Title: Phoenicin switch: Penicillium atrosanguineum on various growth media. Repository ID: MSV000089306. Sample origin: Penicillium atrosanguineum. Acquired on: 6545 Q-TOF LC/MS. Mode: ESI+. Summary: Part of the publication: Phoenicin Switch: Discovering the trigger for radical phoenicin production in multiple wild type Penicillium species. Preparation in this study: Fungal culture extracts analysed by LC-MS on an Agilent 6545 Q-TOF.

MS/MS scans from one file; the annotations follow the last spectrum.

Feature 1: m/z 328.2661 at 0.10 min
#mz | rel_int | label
75.0256 | 100 | C3H7S+
117.0736 | 32 | C6H13S+
174.9934 | 6 | 
286.2189 | 37 | C16H32NOS+
Feature 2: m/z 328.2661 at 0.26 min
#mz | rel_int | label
75.0259 | 45 | C3H7S+
117.0728 | 100 | C6H13S+
118.0322 | 4 | C4H8NOS+
118.0782 | 3 | 
286.2198 | 13 | C16H32NOS+
328.2642 | 54 | precursor
Feature 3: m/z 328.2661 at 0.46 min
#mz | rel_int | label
75.0257 | 40 | C3H7S+
117.0729 | 100 | C6H13S+
286.2185 | 19 | C16H32NOS+
287.2247 | 3 | 
328.2661 | 70 | precursor
Feature 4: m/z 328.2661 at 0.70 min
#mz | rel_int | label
43.0539 | 3 | 
75.0256 | 100 | C3H7S+
85.1015 | 7 | C6H13+
117.0735 | 36 | C6H13S+
242.2336 | 4 | 
286.2189 | 30 | C16H32NOS+
Feature 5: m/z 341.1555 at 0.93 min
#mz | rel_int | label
72.0436 | 9 | 
96.0449 | 3 | 
126.0540 | 8 | C6H8NO2+
144.0643 | 3 | C6H10NO3+
162.0749 | 100 | C6H12NO4+
180.0856 | 61 | C6H14NO5+
203.1013 | 5 | C8H15N2O4+
221.1123 | 3 | C8H17N2O5+
288.1054 | 4 | C12H18NO7+
303.1428 | 3 | 
305.1377 | 2 | 
306.1179 | 7 | C12H20NO8+
323.1433 | 10 | C12H23N2O8+
324.1276 | 5 | C12H22NO9+
341.1532 | 61 | precursor
Feature 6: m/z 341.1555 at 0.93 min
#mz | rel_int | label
44.0495 | 3 | 
60.0428 | 4 | 
72.0437 | 76 | C3H6NO+
84.0433 | 4 | C4H6NO+
85.0283 | 3 | 
96.0437 | 26 | C5H6NO+
98.0588 | 6 | 
100.0748 | 2 | 
126.0545 | 17 | C6H8NO2+
127.0380 | 3 | 
135.0887 | 2 | 
144.0645 | 15 | C6H10NO3+
155.0767 | 2 | 
162.0759 | 100 | C6H12NO4+
180.0874 | 12 | C6H14NO5+
203.1015 | 7 | C8H15N2O4+
288.1047 | 7 | 
306.1168 | 3 | 
Feature 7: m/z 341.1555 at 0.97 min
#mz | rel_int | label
72.0437 | 12 | 
96.0439 | 3 | 
126.0553 | 3 | C6H8NO2+
144.0657 | 7 | C6H10NO3+
162.0759 | 100 | C6H12NO4+
180.0866 | 78 | C6H14NO5+
203.1017 | 4 | C8H15N2O4+
305.1336 | 3 | C12H21N2O7+
306.1182 | 10 | C12H20NO8+
323.1441 | 13 | C12H23N2O8+
324.1295 | 4 | C12H22NO9+
341.1544 | 60 | precursor
Feature 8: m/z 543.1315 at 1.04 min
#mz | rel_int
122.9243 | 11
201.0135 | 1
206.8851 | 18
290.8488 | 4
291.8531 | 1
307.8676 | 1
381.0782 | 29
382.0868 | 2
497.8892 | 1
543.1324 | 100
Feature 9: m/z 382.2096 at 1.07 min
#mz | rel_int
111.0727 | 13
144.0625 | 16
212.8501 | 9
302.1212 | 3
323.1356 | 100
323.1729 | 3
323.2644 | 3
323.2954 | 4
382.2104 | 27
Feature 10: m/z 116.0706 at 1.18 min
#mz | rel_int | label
41.0372 | 9 | 
42.0348 | 6 | C2H4N+
43.0174 | 11 | C2H3O+
43.0522 | 13 | 
44.0118 | 29 | 
44.0481 | 3 | 
53.0372 | 4 | 
55.0165 | 7 | 
55.0539 | 70 | C4H7+
56.0503 | 5 | C3H6N+
57.0333 | 94 | C3H5O+
58.0642 | 5 | C3H8N+
70.0652 | 42 | C4H8N+
71.0494 | 4 | C4H7O+
74.0580 | 20 | 
75.0259 | 5 | 
98.0597 | 100 | C5H8NO+
99.0432 | 10 | C5H7O2+
116.0701 | 26 | precursor
Feature 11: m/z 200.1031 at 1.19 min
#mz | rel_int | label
44.0486 | 8 | C2H6N+
70.0657 | 1 | 
86.0960 | 1 | 
87.0433 | 6 | C4H7O2+
112.9889 | 1 | 
114.0653 | 7 | C4H8N3O+
137.0702 | 2 | C7H9N2O+
154.0973 | 42 | C7H12N3O+
182.0923 | 41 | C8H12N3O2+
200.1032 | 100 | precursor
Feature 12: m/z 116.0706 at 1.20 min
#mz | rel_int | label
41.0376 | 8 | C3H5+
42.0058 | 3 | 
42.0330 | 11 | C2H4N+
43.0175 | 33 | C2H3O+
44.0120 | 21 | CH2NO+
53.0371 | 6 | 
55.0162 | 5 | 
55.0544 | 39 | C4H7+
56.0491 | 13 | C3H6N+
57.0331 | 100 | C3H5O+
58.0669 | 5 | 
60.0432 | 11 | C2H6NO+
70.0651 | 56 | C4H8N+
74.0610 | 9 | C3H8NO+
80.0488 | 7 | C5H6N+
98.0600 | 81 | C5H8NO+
99.0429 | 3 | 
116.0699 | 72 | precursor
Feature 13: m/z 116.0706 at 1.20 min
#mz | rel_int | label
41.0372 | 22 | 
42.0328 | 33 | C2H4N+
43.0173 | 51 | C2H3O+
43.0538 | 8 | C3H7+
44.0120 | 100 | CH2NO+
44.9914 | 12 | 
53.0376 | 39 | C4H5+
55.0188 | 21 | C3H3O+
55.0419 | 11 | 
56.0128 | 18 | C2H2NO+
57.0332 | 48 | C3H5O+
70.0654 | 13 | 
Feature 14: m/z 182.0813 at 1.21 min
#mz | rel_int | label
43.0175 | 8 | C2H3O+
45.0331 | 5 | C2H5O+
87.0438 | 66 | C4H7O2+
96.0437 | 100 | C5H6NO+
136.0748 | 4 | 
154.0960 | 4 | 
164.0690 | 3 | 
182.0815 | 70 | precursor
Feature 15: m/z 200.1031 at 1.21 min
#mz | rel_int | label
44.0489 | 11 | C2H6N+
69.0334 | 2 | 
82.0646 | 3 | C5H8N+
86.0720 | 2 | 
87.0440 | 11 | C4H7O2+
89.0226 | 3 | C3H5O3+
98.9745 | 1 | 
102.0548 | 1 | 
113.0699 | 2 | 
114.0655 | 5 | C4H8N3O+
154.0972 | 37 | C7H12N3O+
155.0981 | 1 | 
182.0915 | 51 | C8H12N3O2+
200.1030 | 100 | precursor
Feature 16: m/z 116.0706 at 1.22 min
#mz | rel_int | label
42.0329 | 17 | C2H4N+
43.0172 | 17 | C2H3O+
43.0538 | 3 | 
44.0121 | 5 | CH2NO+
53.0375 | 7 | C4H5+
55.0163 | 10 | 
55.0534 | 54 | C4H7+
56.0490 | 6 | C3H6N+
57.0332 | 100 | C3H5O+
60.0432 | 2 | 
70.0651 | 27 | C4H8N+
98.0595 | 91 | C5H8NO+
98.0962 | 4 | 
99.0455 | 9 | 
116.0703 | 61 | precursor
Feature 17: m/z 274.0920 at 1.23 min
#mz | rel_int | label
97.0281 | 23 | C5H5O2+
114.0572 | 7 | 
114.0913 | 3 | 
125.0203 | 4 | 
127.0380 | 11 | C6H7O3+
130.0502 | 79 | C5H8NO3+
142.0497 | 20 | C6H8NO3+
151.0226 | 5 | C4H7O6+
164.0735 | 3 | 
174.0549 | 5 | C10H8NO2+
181.0946 | 4 | 
184.0601 | 3 | 
192.0649 | 11 | C10H10NO3+
196.1046 | 4 | 
199.1045 | 6 | 
215.1391 | 3 | 
226.0726 | 21 | 
227.0637 | 8 | 
238.0715 | 100 | C11H12NO5+
256.0825 | 63 | C11H14NO6+
256.1302 | 4 | 
274.0919 | 28 | precursor
Feature 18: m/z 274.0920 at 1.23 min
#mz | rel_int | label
58.0648 | 5 | C3H8N+
69.0681 | 8 | 
70.0279 | 5 | C3H4NO+
72.0788 | 5 | 
81.0323 | 12 | C5H5O+
84.0433 | 28 | C4H6NO+
87.0802 | 10 | C5H11O+
97.0283 | 81 | C5H5O2+
109.0280 | 15 | C6H5O2+
114.0537 | 16 | C5H8NO2+
125.0350 | 11 | 
130.0502 | 100 | C5H8NO3+
136.0383 | 10 | C7H6NO2+
142.0508 | 16 | 
154.0489 | 9 | C7H8NO3+
158.0252 | 14 | 
164.0716 | 19 | 
192.0641 | 39 | C10H10NO3+
198.0747 | 7 | C9H12NO4+
210.0758 | 8 | C10H12NO4+
238.0716 | 32 | C11H12NO5+
256.0781 | 10 | 
Feature 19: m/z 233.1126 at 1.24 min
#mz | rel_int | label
43.0169 | 19 | C2H3O+
43.0268 | 7 | 
44.0484 | 11 | C2H6N+
46.0291 | 10 | CH4NO+
53.0377 | 7 | C4H5+
55.0542 | 89 | C4H7+
56.9636 | 3 | 
57.0341 | 4 | C3H5O+
69.0423 | 4 | 
70.0279 | 37 | C3H4NO+
72.0803 | 100 | C4H10N+
74.0236 | 29 | C2H4NO2+
77.0381 | 8 | C6H5+
84.0781 | 4 | 
86.0993 | 4 | 
93.0454 | 4 | 
98.0595 | 4 | C5H8NO+
114.0535 | 5 | 
116.0703 | 2 | 
118.0635 | 5 | 
121.0496 | 5 | C4H9O4+
147.0908 | 4 | 
Feature 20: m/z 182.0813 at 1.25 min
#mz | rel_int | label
43.0175 | 55 | C2H3O+
43.0538 | 6 | C3H7+
45.0331 | 30 | C2H5O+
55.0181 | 8 | C3H3O+
56.9642 | 5 | 
72.0786 | 7 | 
80.0486 | 6 | C5H6N+
82.0646 | 5 | C5H8N+
87.0442 | 62 | C4H7O2+
96.0439 | 100 | C5H6NO+
97.0754 | 6 | 
99.9337 | 5 | 
108.0454 | 6 | 
110.0590 | 87 | C6H8NO+
122.0585 | 10 | 
126.0230 | 4 | 
136.0759 | 12 | C8H10NO+
136.0920 | 10 | 
137.0844 | 4 | 
139.0255 | 4 | 
164.0690 | 5 | 
182.0818 | 53 | precursor
Feature 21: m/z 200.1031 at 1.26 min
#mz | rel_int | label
44.0497 | 1 | 
70.0648 | 9 | C4H8N+
73.0626 | 2 | 
84.0461 | 2 | 
87.0446 | 6 | C4H7O2+
95.0867 | 4 | 
111.0540 | 3 | 
112.9891 | 2 | 
114.0651 | 17 | C4H8N3O+
115.0854 | 3 | C5H11N2O+
124.0366 | 4 | 
128.9856 | 3 | 
137.0681 | 3 | 
140.0911 | 2 | 
142.0863 | 2 | C7H12NO2+
154.0976 | 14 | C7H12N3O+
155.0978 | 5 | 
157.9901 | 2 | 
172.1112 | 2 | 
182.0926 | 42 | C8H12N3O2+
192.1461 | 3 | 
200.1034 | 100 | precursor
Feature 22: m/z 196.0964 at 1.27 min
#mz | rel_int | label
56.9642 | 2 | 
67.0183 | 1 | 
75.0460 | 1 | 
87.0440 | 31 | C4H7O2+
95.9713 | 1 | 
96.0438 | 32 | C5H6NO+
101.0591 | 22 | C5H9O2+
110.0601 | 55 | C6H8NO+
113.0818 | 4 | 
133.0484 | 4 | 
150.0897 | 3 | 
178.0842 | 2 | 
179.0772 | 2 | 
196.0961 | 100 | precursor
Feature 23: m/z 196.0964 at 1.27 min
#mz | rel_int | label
41.0017 | 6 | C2HO+
43.0177 | 79 | C2H3O+
45.0334 | 14 | C2H5O+
55.0545 | 52 | C4H7+
57.0319 | 6 | 
59.0484 | 13 | C3H7O+
83.0485 | 17 | C5H7O+
87.0449 | 52 | C4H7O2+
94.0619 | 4 | 
96.0438 | 76 | C5H6NO+
101.0592 | 23 | C5H9O2+
105.0694 | 7 | C8H9+
109.0742 | 7 | 
110.0594 | 100 | C6H8NO+
112.9893 | 5 | 
117.0551 | 5 | C5H9O3+
122.0610 | 8 | 
123.0458 | 4 | 
123.0920 | 7 | 
137.1029 | 4 | 
150.0913 | 8 | C9H12NO+
196.0990 | 6 | 
Feature 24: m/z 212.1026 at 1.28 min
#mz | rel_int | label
43.0170 | 7 | C2H3O+
44.0487 | 57 | C2H6N+
45.0337 | 7 | C2H5O+
57.0335 | 25 | C3H5O+
69.0337 | 7 | C4H5O+
70.0651 | 31 | C4H8N+
85.0285 | 9 | C4H5O2+
87.0446 | 8 | C4H7O2+
89.0587 | 7 | C4H9O2+
96.0805 | 19 | C6H10N+
99.0926 | 12 | 
103.0379 | 27 | C4H7O3+
110.0607 | 36 | C6H8NO+
122.0624 | 6 | 
125.0708 | 17 | C6H9N2O+
138.1028 | 18 | C7H12N3+
142.0864 | 7 | C7H12NO2+
153.0640 | 8 | 
166.0978 | 92 | C8H12N3O+
184.1075 | 62 | C8H14N3O2+
194.0964 | 10 | 
212.1010 | 100 | precursor
Feature 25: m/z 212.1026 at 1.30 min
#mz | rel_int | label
44.0487 | 47 | C2H6N+
57.0339 | 13 | C3H5O+
70.0652 | 24 | C4H8N+
75.0067 | 5 | C2H3O3+
82.0628 | 6 | 
84.0429 | 13 | 
87.0455 | 8 | 
96.0793 | 8 | 
103.0364 | 8 | 
108.0443 | 8 | C6H6NO+
109.0518 | 8 | 
110.0591 | 60 | C6H8NO+
125.0705 | 42 | C6H9N2O+
136.1350 | 11 | 
138.1019 | 19 | C7H12N3+
141.0663 | 6 | C6H9N2O2+
142.0863 | 7 | C7H12NO2+
150.0996 | 7 | 
166.0969 | 100 | C8H12N3O+
167.0972 | 7 | 
184.1081 | 53 | C8H14N3O2+
212.1021 | 76 | precursor

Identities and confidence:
1 (328.2661): Formula C19H37NOS ([M+H]+), rings plus double bonds: 2. No structure assigned.
2 (328.2661): C19H38NOS+ fits the precursor and fragments; [M+H]+ of C19H37NOS. Structure not assigned.
3 (328.2661): Level 4: C19H37NOS | [M+H]+.
4 (328.2661): Formula only (level 4): C19H37NOS, [M+H]+.
5 (341.1555): Putatively Glycan Chitobiose (C12H24N2O9, [M+H]+): NC1C(OC2C(CO)OC(O)C(N)C2O)OC(CO)C(O)C1O. (Organic oxygen compounds / Organooxygen compounds)
6 (341.1555): C12H25N2O9+; most likely C12H24N2O9 as [M+H]+. No structure assigned. Class: Organooxygen compounds. Estimated probability 0.99.
Ranked candidates for C12H24N2O9 [M+H]+: Glycan Chitobiose, NC1C(OC2C(CO)OC(O)C(N)C2O)OC(CO)C(O)C1O 0.30 | beta-GlcpN-(1->3)-GlcpN, NC1C(OC2C(N)C(O)OC(CO)C2O)OC(CO)C(O)C1O 0.08 | lactosediamine, NC(C=O)C(O)C(OC1OC(CO)C(O)C(O)C1N)C(O)CO 0.06 | NC1C(OC2OC(CO)C(O)C(O)C2N)OC(CO)C(O)C1O 0.04 | NC1C(OC2C(O)CC(N)(O)OC2CO)OC(CO)C(O)C1O 0.04 | none of these 0.48
7 (341.1555): Glycan Chitobiose, C12H24N2O9, [M+H]+, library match (level 2). SMILES NC1C(OC2C(CO)OC(O)C(N)C2O)OC(CO)C(O)C1O. Class: Organic oxygen compounds / Organooxygen compounds.
8 (543.1315): No confident match or formula.
9 (382.2096): No annotation.
10 (116.0706): C5H10NO2+; most likely C5H9NO2 as [M+H]+. No structure assigned. Estimated probability 0.88.
11 (200.1031): C8H14N3O3+; most likely C8H13N3O3 as [M+H]+. No structure assigned. Class: Carboxylic acids and derivatives. Estimated probability 0.97.
Ranked candidates for C8H13N3O3 [M+H]+: 4-(2-imino-3-methyl-5-oxoimidazolidin-1-yl)butanoic acid, CN1CC(=O)N(CCCC(=O)O)C1=N 0.20 | CN1CC(=O)NC1=NCCCC(=O)O (in silico) 0.03 | none of these 0.77
12 (116.0706): C5H10NO2+; most likely C5H9NO2 as [M+H]+. No structure assigned.
13 (116.0706): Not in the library, but it fragments like Caprolactam (O=C1CCCCCN1) offset by +1.9793 = +O -CH2. Likely C5H9NO2, observed as [M+H]+. The link is tentative.
14 (182.0813): C9H12NO3+; most likely C9H12NO3 as [M]+. No structure assigned. Estimated probability 0.84.
Ranked candidates for C9H12NO3 [M]+: O=C(O)CCC[n+]1cccc(O)c1 (in silico) 0.20 | none of these 0.80
15 (200.1031): C8H14N3O3+; most likely C8H13N3O3 as [M+H]+. No structure assigned. Class: Carboxylic acids and derivatives.
Ranked candidates for C8H13N3O3 [M+H]+: 4-(2-imino-3-methyl-5-oxoimidazolidin-1-yl)butanoic acid, CN1CC(=O)N(CCCC(=O)O)C1=N 0.20 | CN1CC(=O)NC1=NCCCC(=O)O (in silico) 0.03 | none of these 0.77
16 (116.0706): C5H10NO2+; most likely C5H9NO2 as [M+H]+. No structure assigned.
17 (274.0920): The ion is C11H16NO7+. Class: Carboxylic acids and derivatives. Estimated probability 0.99.
Ranked candidates for C11H17NO8 [M+H-H2O]+: N-Fructosyl pyroglutamate, O=C(O)C1CCC(=O)N1CC1(O)OC(CO)C(O)C1O 0.12 | O=C(O)C1CCC(=O)N1CC1(O)OCC(O)C(O)C1O 0.07 | O=C(CN1C(=O)CCC1C(=O)O)C(O)C(O)C(O)CO 0.04 | none of these 0.77
18 (274.0920): The ion is C11H16NO7+. Class: Carboxylic acids and derivatives.
Ranked candidates for C11H17NO8 [M+H-H2O]+: N-Fructosyl pyroglutamate, O=C(O)C1CCC(=O)N1CC1(O)OC(CO)C(O)C1O 0.12 | O=C(O)C1CCC(=O)N1CC1(O)OCC(O)C(O)C1O 0.07 | O=C(CN1C(=O)CCC1C(=O)O)C(O)C(O)C(O)CO 0.04 | none of these 0.77
19 (233.1126): C9H17N2O5+; most likely C9H16N2O5 as [M+H]+. No structure assigned. Estimated probability 0.96.
20 (182.0813): C9H12NO3+; most likely C9H11NO3 as [M+H]+. No structure assigned. Estimated probability 0.87.
21 (200.1031): C8H14N3O3+; most likely C8H13N3O3 as [M+H]+. No structure assigned. Estimated probability 0.92.
Ranked candidates for C8H13N3O3 [M+H]+: 4-(2-imino-3-methyl-5-oxoimidazolidin-1-yl)butanoic acid, CN1CC(=O)N(CCCC(=O)O)C1=N 0.19 | CN1CC(=O)NC1=NCCCC(=O)O (in silico) 0.03 | none of these 0.78
22 (196.0964): The ion is C10H14NO3+. Estimated probability 1.00.
Ranked candidates for C10H13NO3 [M+H]+: 4-(2-methyl-6-oxo-1-pyridinyl)butanoic acid, Cc1cccc(=O)n1CCCC(=O)O 0.07 | 4-(3-methyl-2-oxo-1-pyridinyl)butanoic acid, Cc1cccn(CCCC(=O)O)c1=O 0.04 | 4-(4-methyl-2-oxo-1-pyridinyl)butanoic acid, Cc1ccn(CCCC(=O)O)c(=O)c1 0.04 | none of these 0.85
23 (196.0964): The ion is C10H14NO3+. Estimated probability 1.00.
Ranked candidates for C10H13NO3 [M+H]+: 4-(2-methyl-6-oxo-1-pyridinyl)butanoic acid, Cc1cccc(=O)n1CCCC(=O)O 0.07 | 4-(3-methyl-2-oxo-1-pyridinyl)butanoic acid, Cc1cccn(CCCC(=O)O)c1=O 0.04 | 4-(4-methyl-2-oxo-1-pyridinyl)butanoic acid, Cc1ccn(CCCC(=O)O)c(=O)c1 0.04 | none of these 0.85
24 (212.1026): C9H14N3O3+; most likely C9H13N3O3 as [M+H]+. No structure assigned.
25 (212.1026): C9H14N3O3+; most likely C9H13N3O3 as [M+H]+. No structure assigned.
